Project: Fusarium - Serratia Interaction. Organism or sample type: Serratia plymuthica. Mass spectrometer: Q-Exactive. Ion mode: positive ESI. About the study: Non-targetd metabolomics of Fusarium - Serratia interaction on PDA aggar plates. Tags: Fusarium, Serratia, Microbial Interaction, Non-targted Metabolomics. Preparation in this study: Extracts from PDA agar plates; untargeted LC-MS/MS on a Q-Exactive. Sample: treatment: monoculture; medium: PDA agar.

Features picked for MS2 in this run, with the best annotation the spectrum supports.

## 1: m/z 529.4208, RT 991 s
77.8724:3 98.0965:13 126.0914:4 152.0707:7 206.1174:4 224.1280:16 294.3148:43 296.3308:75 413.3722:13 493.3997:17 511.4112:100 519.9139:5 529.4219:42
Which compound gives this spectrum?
Ion C29H57N2O6+, likely [M+H]+ of C29H56N2O6; structure open.
Annotated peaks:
  98.0965 C6H12N+
  126.0914 C7H12NO+
  152.0707 C8H10NO2+
  206.1174 C12H16NO2+
  224.1280 C12H18NO3+
  294.3148 C20H40N+
  296.3308 C20H42N+
  413.3722 C24H49N2O3+
  493.3997 C29H53N2O4+ (loss of 2 H2O)
  511.4112 C29H55N2O5+ (loss of H2O)
  529.4219 C29H57N2O6+ precursor

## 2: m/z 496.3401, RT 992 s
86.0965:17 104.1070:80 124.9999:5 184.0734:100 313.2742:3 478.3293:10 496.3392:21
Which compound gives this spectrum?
Fragments are those of a lysophosphatidylcholine. Mass fits LPC 16:0, C24H50NO7P, as [M+H]+.
Annotated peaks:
  86.0965 C5H12N+
  104.1070 C5H14NO+
  124.9999 C2H6O4P+
  184.0734 C5H15NO4P+
  478.3293 C24H49NO6P+ (loss of H2O)
  496.3392 C24H51NO7P+ precursor

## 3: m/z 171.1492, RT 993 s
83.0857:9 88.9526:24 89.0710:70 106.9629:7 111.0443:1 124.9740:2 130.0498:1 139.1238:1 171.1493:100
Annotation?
Ion C9H19N2O+, likely [M+H]+ of C9H18N2O; structure open.
Candidates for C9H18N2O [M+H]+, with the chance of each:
  2-amino-N-cyclohexylpropanamide, CC(N)C(=O)NC1CCCCC1 0.14
  1-Cyclohexyl-3-ethylurea, CCNC(=O)NC1CCCCC1 0.06
  none of these 0.80
Annotated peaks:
  83.0857 C6H11+ (loss of C3H8N2O)
  89.0710 C3H9N2O+ (loss of C6H10)
  171.1493 C9H19N2O+ precursor

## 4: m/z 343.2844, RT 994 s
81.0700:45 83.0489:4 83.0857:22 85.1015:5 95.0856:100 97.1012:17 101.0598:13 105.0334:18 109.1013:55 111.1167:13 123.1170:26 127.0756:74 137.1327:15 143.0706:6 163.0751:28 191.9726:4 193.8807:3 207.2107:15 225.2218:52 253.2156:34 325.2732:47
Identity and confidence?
Ion C20H39O4+, likely [M+H]+ of C20H38O4; structure open.
Annotated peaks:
  81.0700 C6H9+
  83.0489 C5H7O+
  83.0857 C6H11+
  85.1015 C6H13+
  95.0856 C7H11+
  97.1012 C7H13+
  101.0598 C5H9O2+
  105.0334 C7H5O+
  109.1013 C8H13+
  111.1167 C8H15+
  123.1170 C9H15+
  127.0756 C7H11O2+
  137.1327 C10H17+
  143.0706 C7H11O3+
  207.2107 C15H27+
  225.2218 C15H29O+
  253.2156 C16H29O2+ (loss of C4H10O2)
  325.2732 C20H37O3+ (loss of H2O)

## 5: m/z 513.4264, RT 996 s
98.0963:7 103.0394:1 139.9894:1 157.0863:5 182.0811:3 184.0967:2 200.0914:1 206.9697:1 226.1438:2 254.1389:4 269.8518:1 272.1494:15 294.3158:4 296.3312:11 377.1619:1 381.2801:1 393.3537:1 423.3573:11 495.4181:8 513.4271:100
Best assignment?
Ion C29H57N2O5+, likely [M+H]+ of C29H56N2O5; structure open.
Annotated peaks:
  98.0963 C6H12N+
  103.0394 C4H7O3+
  157.0863 C8H13O3+
  182.0811 C9H12NO3+
  184.0967 C9H14NO3+
  200.0914 C9H14NO4+
  226.1438 C12H20NO3+
  254.1389 C13H20NO4+
  272.1494 C13H22NO5+
  294.3158 C20H40N+
  296.3312 C20H42N+
  423.3573 C25H47N2O3+ (loss of C4H10O2)
  495.4181 C29H55N2O4+ (loss of H2O)
  513.4271 C29H57N2O5+ precursor

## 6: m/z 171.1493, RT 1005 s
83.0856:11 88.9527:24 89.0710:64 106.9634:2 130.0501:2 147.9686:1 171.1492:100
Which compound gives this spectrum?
Ion C9H19N2O+, likely [M+H]+ of C9H18N2O; structure open.
Candidates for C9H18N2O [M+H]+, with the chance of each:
  2-amino-N-cyclohexylpropanamide, CC(N)C(=O)NC1CCCCC1 0.08
  2-(methylamino)-N-(1-methylcyclopentyl)acetamide, CNCC(=O)NC1(C)CCCC1 0.04
  1-Cyclohexyl-3-ethylurea, CCNC(=O)NC1CCCCC1 0.04
  none of these 0.84
Annotated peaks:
  83.0856 C6H11+ (loss of C3H8N2O)
  89.0710 C3H9N2O+ (loss of C6H10)
  171.1492 C9H19N2O+ precursor

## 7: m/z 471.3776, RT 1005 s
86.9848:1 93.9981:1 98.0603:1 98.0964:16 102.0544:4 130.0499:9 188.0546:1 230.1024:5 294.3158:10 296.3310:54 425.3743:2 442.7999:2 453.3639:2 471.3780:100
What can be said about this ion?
Ion C26H51N2O5+, likely [M+H]+ of C26H50N2O5; structure open. Class: Carboxylic acids and derivatives.
Annotated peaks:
  98.0964 C6H12N+
  102.0544 C4H8NO2+
  130.0499 C5H8NO3+
  230.1024 C10H16NO5+
  294.3158 C20H40N+
  296.3310 C20H42N+
  425.3743 C25H49N2O3+ (loss of CH2O2)
  471.3780 C26H51N2O5+ precursor

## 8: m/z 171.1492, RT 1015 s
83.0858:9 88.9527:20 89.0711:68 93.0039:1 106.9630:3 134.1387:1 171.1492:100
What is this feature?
Ion C9H19N2O+, likely [M+H]+ of C9H18N2O; structure open.
Candidates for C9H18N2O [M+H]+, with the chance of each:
  2-amino-N-cyclohexylpropanamide, CC(N)C(=O)NC1CCCCC1 0.08
  2-(methylamino)-N-(1-methylcyclopentyl)acetamide, CNCC(=O)NC1(C)CCCC1 0.04
  1-Cyclohexyl-3-ethylurea, CCNC(=O)NC1CCCCC1 0.04
  none of these 0.84
Annotated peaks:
  83.0858 C6H11+ (loss of C3H8N2O)
  89.0711 C3H9N2O+ (loss of C6H10)
  171.1492 C9H19N2O+ precursor

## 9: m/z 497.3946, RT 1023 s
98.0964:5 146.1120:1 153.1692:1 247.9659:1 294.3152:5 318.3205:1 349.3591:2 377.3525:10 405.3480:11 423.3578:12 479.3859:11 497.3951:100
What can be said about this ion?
Level 4: C28H52N2O5 | [M+H]+.
Annotated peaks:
  98.0964 C6H12N+
  294.3152 C20H40N+
  349.3591 C23H45N2+
  377.3525 C24H45N2O+
  405.3480 C25H45N2O2+ (loss of C3H8O3)
  423.3578 C25H47N2O3+ (loss of C3H6O2)
  479.3859 C28H51N2O4+ (loss of H2O)
  497.3951 C28H53N2O5+ precursor

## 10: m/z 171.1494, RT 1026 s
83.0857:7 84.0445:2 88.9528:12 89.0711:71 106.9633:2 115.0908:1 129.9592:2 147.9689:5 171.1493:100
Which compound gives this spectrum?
Ion C9H19N2O+, likely [M+H]+ of C9H18N2O; structure open.
Candidates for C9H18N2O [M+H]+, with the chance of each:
  2-amino-N-cyclohexylpropanamide, CC(N)C(=O)NC1CCCCC1 0.08
  2-(methylamino)-N-(1-methylcyclopentyl)acetamide, CNCC(=O)NC1(C)CCCC1 0.04
  1-Cyclohexyl-3-ethylurea, CCNC(=O)NC1CCCCC1 0.04
  none of these 0.84
Annotated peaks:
  83.0857 C6H11+ (loss of C3H8N2O)
  89.0711 C3H9N2O+ (loss of C6H10)
  171.1493 C9H19N2O+ precursor

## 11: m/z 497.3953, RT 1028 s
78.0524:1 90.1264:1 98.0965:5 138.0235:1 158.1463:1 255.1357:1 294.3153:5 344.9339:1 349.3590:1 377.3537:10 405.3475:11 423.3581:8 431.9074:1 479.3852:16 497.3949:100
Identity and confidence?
Ion C28H53N2O5+; neutral C28H52N2O5, RDBE 4; structure open.
Annotated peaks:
  98.0965 C6H12N+
  294.3153 C20H40N+
  349.3590 C23H45N2+
  377.3537 C24H45N2O+
  405.3475 C25H45N2O2+ (loss of C3H8O3)
  423.3581 C25H47N2O3+ (loss of C3H6O2)
  479.3852 C28H51N2O4+ (loss of H2O)
  497.3949 C28H53N2O5+ precursor

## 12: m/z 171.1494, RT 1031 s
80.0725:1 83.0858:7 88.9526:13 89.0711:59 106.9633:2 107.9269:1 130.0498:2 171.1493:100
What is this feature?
Ion C9H19N2O+, likely [M+H]+ of C9H18N2O; structure open.
Candidates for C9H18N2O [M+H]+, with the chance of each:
  2-amino-N-cyclohexylpropanamide, CC(N)C(=O)NC1CCCCC1 0.08
  2-(methylamino)-N-(1-methylcyclopentyl)acetamide, CNCC(=O)NC1(C)CCCC1 0.04
  1-Cyclohexyl-3-ethylurea, CCNC(=O)NC1CCCCC1 0.04
  none of these 0.84
Annotated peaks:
  83.0858 C6H11+ (loss of C3H8N2O)
  89.0711 C3H9N2O+ (loss of C6H10)
  171.1493 C9H19N2O+ precursor

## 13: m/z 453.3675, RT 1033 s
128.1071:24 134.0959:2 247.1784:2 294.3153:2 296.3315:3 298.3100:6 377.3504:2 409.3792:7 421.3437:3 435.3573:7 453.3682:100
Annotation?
Best formula C26H48N2O4 as [M+H]+; not identified further.
Annotated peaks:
  128.1071 C7H14NO+
  134.0959 C9H12N+
  294.3153 C20H40N+
  296.3315 C20H42N+
  298.3100 C19H40NO+
  409.3792 C25H49N2O2+ (loss of CO2)
  421.3437 C25H45N2O3+ (loss of CH4O)
  435.3573 C26H47N2O3+ (loss of H2O)
  453.3682 C26H49N2O4+ precursor

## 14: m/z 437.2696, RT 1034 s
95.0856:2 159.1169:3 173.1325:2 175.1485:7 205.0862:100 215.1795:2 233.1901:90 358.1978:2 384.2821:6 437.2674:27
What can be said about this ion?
The ion is C28H37O4+.
Annotated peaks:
  175.1485 C13H19+
  205.0862 C12H13O3+
  233.1901 C16H25O+
  437.2674 C28H37O4+ precursor

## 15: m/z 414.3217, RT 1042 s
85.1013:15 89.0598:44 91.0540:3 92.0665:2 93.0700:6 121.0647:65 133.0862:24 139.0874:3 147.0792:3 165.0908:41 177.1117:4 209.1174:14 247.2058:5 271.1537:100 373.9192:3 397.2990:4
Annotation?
The ion is C23H44NO5+.
Annotated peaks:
  85.1013 C6H13+
  93.0700 C7H9+
  121.0647 C8H9O+
  165.0908 C10H13O2+
  209.1174 C12H17O3+
  271.1537 C14H23O5+

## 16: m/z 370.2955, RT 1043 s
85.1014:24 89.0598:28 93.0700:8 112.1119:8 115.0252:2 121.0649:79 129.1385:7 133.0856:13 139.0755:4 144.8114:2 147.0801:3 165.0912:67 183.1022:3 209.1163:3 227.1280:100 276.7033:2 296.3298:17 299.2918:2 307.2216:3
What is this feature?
The ion is C21H40NO4+. Class: Phenol ethers.
Annotated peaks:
  85.1014 C6H13+
  93.0700 C7H9+
  121.0649 C8H9O+
  165.0912 C10H13O2+
  227.1280 C12H19O4+

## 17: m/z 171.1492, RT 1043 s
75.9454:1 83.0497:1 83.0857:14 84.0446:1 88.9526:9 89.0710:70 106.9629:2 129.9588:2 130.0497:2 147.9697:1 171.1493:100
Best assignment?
Ion C9H19N2O+, likely [M+H]+ of C9H18N2O; structure open.
Candidates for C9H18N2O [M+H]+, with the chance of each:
  2-amino-N-cyclohexylpropanamide, CC(N)C(=O)NC1CCCCC1 0.08
  2-(methylamino)-N-(1-methylcyclopentyl)acetamide, CNCC(=O)NC1(C)CCCC1 0.04
  1-Cyclohexyl-3-ethylurea, CCNC(=O)NC1CCCCC1 0.04
  none of these 0.84
Annotated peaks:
  83.0857 C6H11+ (loss of C3H8N2O)
  89.0710 C3H9N2O+ (loss of C6H10)
  171.1493 C9H19N2O+ precursor

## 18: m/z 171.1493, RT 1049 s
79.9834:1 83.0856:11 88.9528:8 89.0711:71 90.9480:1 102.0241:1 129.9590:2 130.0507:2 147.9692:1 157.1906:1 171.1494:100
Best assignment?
Ion C9H19N2O+, likely [M+H]+ of C9H18N2O; structure open.
Candidates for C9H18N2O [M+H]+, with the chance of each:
  2-amino-N-cyclohexylpropanamide, CC(N)C(=O)NC1CCCCC1 0.08
  2-(methylamino)-N-(1-methylcyclopentyl)acetamide, CNCC(=O)NC1(C)CCCC1 0.04
  1-Cyclohexyl-3-ethylurea, CCNC(=O)NC1CCCCC1 0.04
  none of these 0.84
Annotated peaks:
  83.0856 C6H11+ (loss of C3H8N2O)
  89.0711 C3H9N2O+ (loss of C6H10)
  171.1494 C9H19N2O+ precursor

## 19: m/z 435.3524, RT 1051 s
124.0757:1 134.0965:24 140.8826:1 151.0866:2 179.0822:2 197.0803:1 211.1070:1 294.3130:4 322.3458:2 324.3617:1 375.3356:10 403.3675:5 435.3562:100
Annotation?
Not annotated.

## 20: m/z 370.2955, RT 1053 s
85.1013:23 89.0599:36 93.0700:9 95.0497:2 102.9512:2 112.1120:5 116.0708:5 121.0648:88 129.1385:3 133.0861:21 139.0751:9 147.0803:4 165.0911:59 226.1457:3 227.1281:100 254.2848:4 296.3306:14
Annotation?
The ion is C21H40NO4+. Class: Phenol ethers.
Annotated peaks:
  85.1013 C6H13+
  93.0700 C7H9+
  121.0648 C8H9O+
  139.0751 C8H11O2+
  165.0911 C10H13O2+
  227.1281 C12H19O4+
